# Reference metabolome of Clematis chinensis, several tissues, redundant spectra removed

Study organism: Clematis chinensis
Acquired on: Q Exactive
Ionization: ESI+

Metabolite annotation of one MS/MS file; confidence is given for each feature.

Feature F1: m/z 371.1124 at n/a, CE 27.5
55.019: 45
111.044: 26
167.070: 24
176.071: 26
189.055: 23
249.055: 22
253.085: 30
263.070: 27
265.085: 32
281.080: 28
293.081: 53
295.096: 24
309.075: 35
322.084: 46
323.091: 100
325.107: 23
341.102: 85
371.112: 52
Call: Ion formula C20H19O7+; adduct and structure open. (p = 0.99)

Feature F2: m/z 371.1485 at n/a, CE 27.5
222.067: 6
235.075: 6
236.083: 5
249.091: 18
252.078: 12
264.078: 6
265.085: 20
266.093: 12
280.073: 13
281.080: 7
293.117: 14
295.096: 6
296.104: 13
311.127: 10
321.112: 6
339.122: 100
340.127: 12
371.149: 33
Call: Ion formula C21H23O6+; adduct and structure open. (p = 0.94)

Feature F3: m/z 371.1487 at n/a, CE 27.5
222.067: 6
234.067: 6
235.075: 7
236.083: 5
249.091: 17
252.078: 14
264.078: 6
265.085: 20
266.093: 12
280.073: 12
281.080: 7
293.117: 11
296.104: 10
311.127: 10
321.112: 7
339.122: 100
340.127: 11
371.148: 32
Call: C21H23O6+; most likely C21H22O6 as [M+H]+. No structure assigned. (p = 0.80)

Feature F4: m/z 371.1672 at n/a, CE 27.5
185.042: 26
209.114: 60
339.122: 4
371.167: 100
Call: C16H28NaO8+; most likely C16H28O8 as [M+Na]+. No structure assigned. (p = 0.95)

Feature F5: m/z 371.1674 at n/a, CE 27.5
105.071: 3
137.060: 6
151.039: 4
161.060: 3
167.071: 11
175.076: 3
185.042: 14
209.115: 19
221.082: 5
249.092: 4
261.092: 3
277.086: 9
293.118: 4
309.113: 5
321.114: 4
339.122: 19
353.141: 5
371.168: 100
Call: Ion formula C16H28NaO8+; adduct and structure open. (p = 0.91)

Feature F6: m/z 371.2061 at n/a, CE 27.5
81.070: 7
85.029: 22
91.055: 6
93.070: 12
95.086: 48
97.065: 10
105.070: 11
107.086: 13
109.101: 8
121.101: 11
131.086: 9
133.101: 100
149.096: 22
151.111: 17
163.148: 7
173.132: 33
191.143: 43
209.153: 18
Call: C19H31O7+; most likely C19H30O7 as [M+H]+. No structure assigned. Class: Prenol lipids. (p = 0.84)

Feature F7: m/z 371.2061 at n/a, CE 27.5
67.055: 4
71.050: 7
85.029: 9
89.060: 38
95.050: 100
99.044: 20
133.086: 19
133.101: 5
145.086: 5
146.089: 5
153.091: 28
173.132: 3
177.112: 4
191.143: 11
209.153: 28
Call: Ion formula C19H31O7+; adduct and structure open. (p = 0.99)

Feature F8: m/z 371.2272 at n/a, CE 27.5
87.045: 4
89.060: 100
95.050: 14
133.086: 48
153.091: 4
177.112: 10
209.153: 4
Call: C16H34O9, seen as [M+H]+; assigned to Octaethylene glycol, OCCOCCOCCOCCOCCOCCOCCOCCO. (p = 0.91).
Candidates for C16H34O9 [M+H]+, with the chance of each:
- 91% Octaethylene glycol, OCCOCCOCCOCCOCCOCCOCCOCCO
- 9% none of these

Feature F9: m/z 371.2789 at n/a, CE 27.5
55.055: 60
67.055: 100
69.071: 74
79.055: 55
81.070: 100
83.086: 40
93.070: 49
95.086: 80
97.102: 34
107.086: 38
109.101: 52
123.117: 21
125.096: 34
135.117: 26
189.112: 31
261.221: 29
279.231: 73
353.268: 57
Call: Best ion formula, uncertain: C21H39O5+. (p = 0.83)

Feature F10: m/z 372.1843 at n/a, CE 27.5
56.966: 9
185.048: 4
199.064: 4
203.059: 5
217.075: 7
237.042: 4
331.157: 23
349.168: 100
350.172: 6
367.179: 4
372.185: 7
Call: Not annotated.

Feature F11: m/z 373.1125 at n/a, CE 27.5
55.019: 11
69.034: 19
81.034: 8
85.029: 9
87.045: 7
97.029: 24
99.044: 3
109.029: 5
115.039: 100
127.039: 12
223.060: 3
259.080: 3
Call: Ion formula C16H21O10+; adduct and structure open. (p = 0.94)

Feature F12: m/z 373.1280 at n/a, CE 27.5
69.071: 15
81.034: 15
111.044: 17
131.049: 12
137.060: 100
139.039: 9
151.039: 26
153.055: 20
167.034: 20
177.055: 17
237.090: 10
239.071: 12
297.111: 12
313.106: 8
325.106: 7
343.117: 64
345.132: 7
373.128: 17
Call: Best ion formula, uncertain: C20H21O7+. (p = 0.59)
